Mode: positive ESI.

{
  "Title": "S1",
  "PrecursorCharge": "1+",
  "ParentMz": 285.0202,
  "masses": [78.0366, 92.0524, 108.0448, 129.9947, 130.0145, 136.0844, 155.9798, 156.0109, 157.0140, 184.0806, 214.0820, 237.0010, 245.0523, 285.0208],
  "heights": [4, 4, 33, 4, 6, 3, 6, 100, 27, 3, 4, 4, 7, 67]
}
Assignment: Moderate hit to Sulfaclozine, Nc1ccc(S(=O)(=O)Nc2cncc(Cl)n2)cc1; C10H9ClN4O2S as [M+H]+. The formula is firmer than the structure. Ambiguous: Sulfachloropyridazine (Nc1ccc(S(=O)(=O)Nc2ccc(Cl)nn2)cc1) fits too. It comes off at 134 s.
Peak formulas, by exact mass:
- m/z 285.0208 C10H10ClN4O2S+ precursor
- m/z 156.0109 C6H6NO2S+
- m/z 108.0448 C6H6NO+

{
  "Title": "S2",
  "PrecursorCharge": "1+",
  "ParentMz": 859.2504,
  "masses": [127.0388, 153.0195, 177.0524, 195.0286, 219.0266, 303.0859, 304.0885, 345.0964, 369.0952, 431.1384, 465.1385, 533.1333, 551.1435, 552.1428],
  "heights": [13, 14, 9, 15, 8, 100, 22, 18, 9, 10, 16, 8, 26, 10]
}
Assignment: Ion C37H47O23+, likely [M+H]+ of C37H46O23; structure open. Likely class: Flavonoids. It comes off at 146 s.
Peak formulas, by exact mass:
- m/z 551.1435 C18H31O19+
- m/z 533.1333 C18H29O18+
- m/z 465.1385 C22H25O11+
- m/z 369.0952 C20H17O7+
- m/z 345.0964 C18H17O7+
- m/z 303.0859 C16H15O6+
- m/z 219.0266 C11H7O5+
- m/z 195.0286 C9H7O5+
- m/z 177.0524 C10H9O3+
- m/z 127.0388 C6H7O3+

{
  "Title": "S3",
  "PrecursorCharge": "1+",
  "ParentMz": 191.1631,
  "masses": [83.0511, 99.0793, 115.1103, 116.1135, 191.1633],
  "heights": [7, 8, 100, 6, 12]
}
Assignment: Ion C10H23O3+, likely [M+H]+ of C10H22O3; structure open. It comes off at 230 s.
Structure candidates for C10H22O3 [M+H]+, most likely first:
- 1-(1-butoxypropan-2-yloxy)propan-2-ol, CCCCOCC(C)OCC(C)O, p=13%
- other, p=87%
Peak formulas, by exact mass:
- m/z 191.1633 C10H23O3+ precursor
- m/z 115.1103 C7H15O+ (loss of C3H8O2)
- m/z 99.0793 C6H11O+ (loss of C4H12O2)

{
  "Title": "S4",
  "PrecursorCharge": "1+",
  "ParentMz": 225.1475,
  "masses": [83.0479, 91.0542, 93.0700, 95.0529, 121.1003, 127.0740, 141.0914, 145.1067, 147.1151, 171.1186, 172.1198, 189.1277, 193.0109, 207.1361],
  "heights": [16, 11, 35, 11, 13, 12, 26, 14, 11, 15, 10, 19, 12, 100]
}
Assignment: Composition C13H21O3+; not identified further. It comes off at 303 s.
Peak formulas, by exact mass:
- m/z 207.1361 C13H19O2+ (loss of H2O)
- m/z 189.1277 C13H17O+ (loss of 2 H2O)
- m/z 147.1151 C11H15+ (loss of C2H6O3)
- m/z 141.0914 C8H13O2+ (loss of C5H8O)
- m/z 127.0740 C7H11O2+ (loss of C6H10O)
- m/z 121.1003 C9H13+
- m/z 93.0700 C7H9+
- m/z 91.0542 C7H7+
- m/z 83.0479 C5H7O+

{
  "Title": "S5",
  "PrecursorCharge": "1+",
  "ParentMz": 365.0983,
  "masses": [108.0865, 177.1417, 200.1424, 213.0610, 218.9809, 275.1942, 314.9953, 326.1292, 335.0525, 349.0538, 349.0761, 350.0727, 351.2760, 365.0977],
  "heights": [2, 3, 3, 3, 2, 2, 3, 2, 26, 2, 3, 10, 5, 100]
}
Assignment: Composition C19H18NaO6+; not identified further. It comes off at 316 s.
Peak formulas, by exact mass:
- m/z 365.0977 C19H18NaO6+ precursor
- m/z 335.0525 C17H12NaO6+ (loss of C2H6)

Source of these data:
Source: Citrus sinensis
Acquired on: maXis 4G
Extract: ethanol (100%)
Material: leaf
Study: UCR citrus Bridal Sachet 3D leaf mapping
Tags: citrus, orange, HLB, greening, leaf
